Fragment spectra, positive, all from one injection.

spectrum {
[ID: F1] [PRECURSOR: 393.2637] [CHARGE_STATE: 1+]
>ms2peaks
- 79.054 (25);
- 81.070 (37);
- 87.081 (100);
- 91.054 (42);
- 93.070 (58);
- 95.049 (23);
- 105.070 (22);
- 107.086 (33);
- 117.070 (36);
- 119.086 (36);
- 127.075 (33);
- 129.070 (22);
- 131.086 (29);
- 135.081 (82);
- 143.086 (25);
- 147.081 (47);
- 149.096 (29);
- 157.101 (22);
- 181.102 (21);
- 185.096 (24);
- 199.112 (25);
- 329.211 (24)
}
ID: Composition C23H37O5+; not identified further. Elutes at 10.4 min.

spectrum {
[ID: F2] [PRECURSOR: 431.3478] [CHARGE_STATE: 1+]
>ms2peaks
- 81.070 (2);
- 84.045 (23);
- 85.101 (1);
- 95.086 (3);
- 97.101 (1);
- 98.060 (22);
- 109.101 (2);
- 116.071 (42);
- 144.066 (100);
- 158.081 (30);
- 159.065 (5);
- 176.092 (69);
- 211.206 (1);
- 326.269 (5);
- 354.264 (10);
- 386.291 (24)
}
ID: C23H47N2O5+; most likely C23H43NO5 as [M+NH4]+. No structure assigned. Class: Carboxylic acids and derivatives. Elutes at 10.9 min.

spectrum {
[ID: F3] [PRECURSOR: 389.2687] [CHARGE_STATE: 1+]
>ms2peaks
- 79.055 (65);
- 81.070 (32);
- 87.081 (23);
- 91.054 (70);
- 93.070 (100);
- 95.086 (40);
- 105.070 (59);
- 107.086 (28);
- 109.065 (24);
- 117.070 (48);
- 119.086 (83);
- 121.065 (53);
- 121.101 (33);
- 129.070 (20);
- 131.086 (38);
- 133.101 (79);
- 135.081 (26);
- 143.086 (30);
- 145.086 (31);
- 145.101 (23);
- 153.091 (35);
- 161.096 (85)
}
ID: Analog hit: Canrenoic acid | CC12CCC(=O)C=C1C=CC1C2CCC2(C)C1CCC2(O)CCC(=O)O | [M+H]+ | delta +30.0470 | +C2H6. Formula C24H36O4, [M+H]+. The formula is firmer than the structure. Elutes at 10.8 min.

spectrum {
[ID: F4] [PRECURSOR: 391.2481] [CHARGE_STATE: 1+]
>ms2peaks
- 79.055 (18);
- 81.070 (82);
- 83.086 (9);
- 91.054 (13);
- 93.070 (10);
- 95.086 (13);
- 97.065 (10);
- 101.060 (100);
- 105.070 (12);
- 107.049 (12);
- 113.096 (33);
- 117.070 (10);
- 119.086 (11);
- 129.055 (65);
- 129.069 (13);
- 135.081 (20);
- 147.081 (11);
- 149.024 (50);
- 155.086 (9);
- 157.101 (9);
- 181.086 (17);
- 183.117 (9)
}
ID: Composition C23H35O5+; not identified further. Elutes at 10.4 min.
Ranked candidates for C23H34O5 [M+H]+: CCCCCC(O)C=Cc1ccccc1C=CC(O)C(O)CCCC(=O)OC: 0.19; COC(=O)CCCC(O)C(O)C=CC=CC#CC=CC1(O)CCCCCCC1: 0.11; CCCCCC(O)C=Cc1cccc(C=CC(O)C(O)CCCC(=O)OC)c1: 0.05; not listed: 0.65

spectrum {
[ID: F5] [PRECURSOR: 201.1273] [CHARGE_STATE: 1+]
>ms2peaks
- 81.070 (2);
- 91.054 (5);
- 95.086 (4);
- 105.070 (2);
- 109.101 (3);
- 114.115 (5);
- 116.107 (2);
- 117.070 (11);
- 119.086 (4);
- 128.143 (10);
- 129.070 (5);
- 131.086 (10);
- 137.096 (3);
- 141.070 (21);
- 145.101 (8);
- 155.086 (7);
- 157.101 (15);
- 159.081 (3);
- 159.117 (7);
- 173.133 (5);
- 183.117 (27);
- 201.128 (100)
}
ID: Composition C14H17O+; not identified further. Elutes at 10.2 min.

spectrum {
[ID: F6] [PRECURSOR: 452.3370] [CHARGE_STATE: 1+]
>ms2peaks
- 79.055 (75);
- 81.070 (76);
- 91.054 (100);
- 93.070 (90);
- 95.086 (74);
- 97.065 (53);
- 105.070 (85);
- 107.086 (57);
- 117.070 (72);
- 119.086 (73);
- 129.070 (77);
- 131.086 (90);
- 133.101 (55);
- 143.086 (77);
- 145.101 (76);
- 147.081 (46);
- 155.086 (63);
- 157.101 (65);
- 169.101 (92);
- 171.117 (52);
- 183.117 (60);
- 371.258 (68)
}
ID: C26H46NO5+; most likely C26H42O5 as [M+NH4]+. No structure assigned. Elutes at 10.8 min.

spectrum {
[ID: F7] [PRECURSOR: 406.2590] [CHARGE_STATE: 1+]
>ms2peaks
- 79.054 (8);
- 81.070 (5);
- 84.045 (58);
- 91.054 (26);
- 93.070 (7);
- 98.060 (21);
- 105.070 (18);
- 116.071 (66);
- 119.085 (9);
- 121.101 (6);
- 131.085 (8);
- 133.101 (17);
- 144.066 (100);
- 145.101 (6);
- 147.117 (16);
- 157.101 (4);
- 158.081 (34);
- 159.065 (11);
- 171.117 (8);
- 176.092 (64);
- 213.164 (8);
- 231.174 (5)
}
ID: Composition C23H36NO5+; not identified further. Class: Carboxylic acids and derivatives. Elutes at 10.3 min.

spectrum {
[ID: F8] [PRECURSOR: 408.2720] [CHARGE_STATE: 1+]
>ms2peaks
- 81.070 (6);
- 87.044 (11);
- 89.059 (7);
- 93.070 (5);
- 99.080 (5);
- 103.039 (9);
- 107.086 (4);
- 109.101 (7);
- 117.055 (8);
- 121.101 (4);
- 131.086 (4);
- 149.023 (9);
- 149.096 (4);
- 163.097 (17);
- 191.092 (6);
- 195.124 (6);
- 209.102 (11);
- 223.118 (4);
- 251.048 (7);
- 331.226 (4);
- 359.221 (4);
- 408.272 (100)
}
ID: C21H39NNaO5+; most likely C21H39NO5 as [M+Na]+. No structure assigned. Class: Carboxylic acids and derivatives. This ion alone may not settle the call. Elutes at 10.8 min.

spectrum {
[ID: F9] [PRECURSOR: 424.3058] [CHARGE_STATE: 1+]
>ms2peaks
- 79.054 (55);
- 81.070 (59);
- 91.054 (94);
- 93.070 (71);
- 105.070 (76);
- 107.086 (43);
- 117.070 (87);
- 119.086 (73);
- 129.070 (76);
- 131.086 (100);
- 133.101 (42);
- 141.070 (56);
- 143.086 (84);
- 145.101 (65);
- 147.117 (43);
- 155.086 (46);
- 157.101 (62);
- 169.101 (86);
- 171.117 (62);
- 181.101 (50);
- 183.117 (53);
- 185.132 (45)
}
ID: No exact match. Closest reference: cholic acid, CC(CCC(=O)O)C1CCC2C3C(O)CC4CC(O)CCC4(C)C3CC(O)C12C ([M+NH4]+ 426.3214), shifted by -2.0157 (-H2). That gives C24H38O5 ([M+NH4]+). The link is tentative. Elutes at 9.9 min.

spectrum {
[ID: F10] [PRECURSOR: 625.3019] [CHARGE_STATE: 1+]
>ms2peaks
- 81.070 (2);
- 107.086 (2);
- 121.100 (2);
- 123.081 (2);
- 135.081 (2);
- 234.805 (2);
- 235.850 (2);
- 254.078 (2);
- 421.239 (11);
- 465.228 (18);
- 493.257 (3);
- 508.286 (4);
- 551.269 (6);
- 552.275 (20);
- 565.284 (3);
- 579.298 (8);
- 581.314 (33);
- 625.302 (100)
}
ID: C36H41N4O6+; most likely C36H40N4O6 as [M+H]+. No structure assigned. Class: Tetrapyrroles and derivatives. Elutes at 10.9 min.
Ranked candidates for C36H40N4O6 [M+H]+: C=Cc1c(C)c2cc3nc(c(CC(=O)OC)c4nc(cc5[nH]c(cc1[nH]2)c(C)c5CC)C(C)=C4C(=O)O)C(CCC(=O)OC)C3C: 0.22; not listed: 0.78

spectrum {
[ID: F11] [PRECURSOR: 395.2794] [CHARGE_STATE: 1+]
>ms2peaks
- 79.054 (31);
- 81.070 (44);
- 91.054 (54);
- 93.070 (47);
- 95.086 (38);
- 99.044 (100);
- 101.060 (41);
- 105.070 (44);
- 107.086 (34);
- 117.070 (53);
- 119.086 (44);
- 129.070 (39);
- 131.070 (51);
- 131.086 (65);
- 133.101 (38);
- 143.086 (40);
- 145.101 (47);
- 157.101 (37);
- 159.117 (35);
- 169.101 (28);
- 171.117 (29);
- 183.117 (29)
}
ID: C23H39O5+; most likely C23H38O5 as [M+H]+. No structure assigned. Elutes at 10.5 min.

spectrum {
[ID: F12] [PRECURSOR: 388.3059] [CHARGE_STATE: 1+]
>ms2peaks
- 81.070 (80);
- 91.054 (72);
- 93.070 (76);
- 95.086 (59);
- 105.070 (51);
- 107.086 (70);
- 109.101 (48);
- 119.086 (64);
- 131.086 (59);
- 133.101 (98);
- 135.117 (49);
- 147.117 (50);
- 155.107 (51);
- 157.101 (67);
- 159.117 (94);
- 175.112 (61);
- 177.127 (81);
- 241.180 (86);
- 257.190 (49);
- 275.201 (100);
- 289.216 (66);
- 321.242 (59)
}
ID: Composition C21H42NO5+; not identified further. Elutes at 10.3 min.

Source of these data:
Source given for the study: Ocean Environmental Samples
Acquired on: Q Exactive
Sample metadata: method: Q Exactive
Data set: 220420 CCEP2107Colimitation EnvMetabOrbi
Tags: Ocean
